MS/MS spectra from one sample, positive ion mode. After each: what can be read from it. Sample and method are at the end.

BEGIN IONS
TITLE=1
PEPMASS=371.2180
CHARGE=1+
111.080 1
120.081 2
157.086 2
180.138 9 C11H18NO+
194.118 1
208.134 8 C12H18NO2+
212.128 2
215.139 6 C10H19N2O3+
226.144 17 C12H20NO3+
227.147 1
236.128 1
240.123 4
254.139 44 C13H20NO4+
255.142 5
307.174 4
307.201 2
325.212 4 C17H29N2O4+ (CH2O2 lost)
353.207 100 C18H29N2O5+ (H2O lost)
354.211 11
END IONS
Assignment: C18H31N2O6+; most likely C18H30N2O6 as [M+H]+. No structure assigned. (p = 1.00). tR 243 s.

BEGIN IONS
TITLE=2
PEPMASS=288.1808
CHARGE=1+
111.081 2
113.023 1
128.107 1
132.102 18 C6H14NO2+
139.075 1
141.018 3
155.070 3
156.102 47 C8H14NO2+
157.086 3
157.105 1
158.045 3
166.050 4
168.102 1
180.102 3
182.118 3
186.113 1
208.097 8 C11H14NO3+ (C3H12O2 lost)
212.055 2
224.165 100 C13H22NO2+ (CH2O2 + H2O lost)
225.168 8
226.108 59 C11H16NO4+ (C3H10O lost)
228.123 1
242.175 1
254.102 7
270.170 24 C14H24NO4+ (H2O lost)
271.174 2
272.113 32
288.180 1 C14H26NO5+ (precursor)
END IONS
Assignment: C14H26NO5+; most likely C14H25NO5 as [M+H]+. No structure assigned. Class: Carboxylic acids and derivatives. (p = 0.97). tR 247 s.

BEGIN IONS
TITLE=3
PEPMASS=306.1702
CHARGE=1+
101.060 3 C5H9O2+
103.039 36 C4H7O3+
111.080 2 C7H11O+
113.060 14 C6H9O2+
115.075 3 C6H11O2+
117.070 3 C9H9+
120.081 5 C8H10N+
132.102 9 C6H14NO2+
169.086 3 C9H13O3+
188.128 16 C9H18NO3+
204.139 33 C13H18NO+
205.142 2
214.123 2 C14H16NO+ (C3H8O3 lost)
232.134 2 C14H18NO2+ (C3H6O2 lost)
232.145 2
240.123 2 C12H18NO4+ (C5H6 lost)
242.082 2
242.119 4
260.092 4
260.128 12 C15H18NO3+ (C2H6O lost)
260.140 5 C16H20O3+•
262.155 5
265.106 2
288.085 3
288.122 3
288.135 4 C17H20O4+•
288.160 5 C17H22NO3+ (H2O lost)
306.170 100 C17H24NO4+ (precursor)
END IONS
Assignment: Composition C17H24NO4+; not identified further. (p = 0.99). tR 251 s.

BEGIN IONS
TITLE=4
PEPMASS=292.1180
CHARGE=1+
105.070 5 C8H9+
112.039 12 C5H6NO2+
113.023 21 C5H5O3+
114.055 2
115.054 3
117.070 100 C9H9+
118.073 5
123.080 2
134.097 20 C9H12N+
135.100 2
140.034 29 C6H6NO3+
152.034 2
152.107 4
158.045 41 C6H8NO4+
159.029 2
184.112 5 C13H14N+
202.123 11 C13H16NO+ (C2H2O4 lost)
210.092 1
212.107 4 C14H14NO+ (CH4O4 lost)
227.938 3
228.102 8 C14H14NO2+ (CH2O2 + H2O lost)
230.118 5 C14H16NO2+ (CH2O3 lost)
246.113 12 C14H16NO3+ (CH2O2 lost)
248.128 6 C14H18NO3+ (CO2 lost)
256.097 2
264.123 2
274.107 3
292.118 27 C15H18NO5+ (precursor)
END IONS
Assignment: Composition C15H18NO5+; not identified further. (p = 1.00). tR 253 s.

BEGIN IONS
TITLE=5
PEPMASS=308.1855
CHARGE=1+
111.081 5 C7H11O+
115.054 2
117.070 92 C9H9+
118.073 4
120.081 1
128.107 3
134.097 4
139.075 1
152.107 17 C9H14NO+
153.110 1
156.102 100 C8H14NO2+
157.086 1
157.105 4
166.087 1
244.133 2
272.165 71 C17H22NO2+ (2 H2O lost)
273.168 8
290.141 4
290.175 65 C17H24NO3+ (H2O lost)
291.179 8
308.186 3 C17H26NO4+ (precursor)
END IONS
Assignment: C17H26NO4+; most likely C17H25NO4 as [M+H]+. No structure assigned. Class: Benzene and substituted derivatives. (p = 1.00). tR 258 s.
Chance of each structure for C17H25NO4 [M+H]+: CC(C)CC(CC(=O)O)C(=O)NC(CO)Cc1ccccc1 (29%) | none of these (71%)

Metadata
Sample origin: Actinobacteria bacterium OK006
Acquired on: Q Exactive
Sample metadata: strain: Actinobacteria bacterium OK006; method: C18 reverse phase, positive mode, Q Exactive; material: culture supernatant; medium: R2A; extract: methanol-water (1:1)
Project: Populus trees 153 microbial isolates
Tags: Populus tree, Plant-microbiome
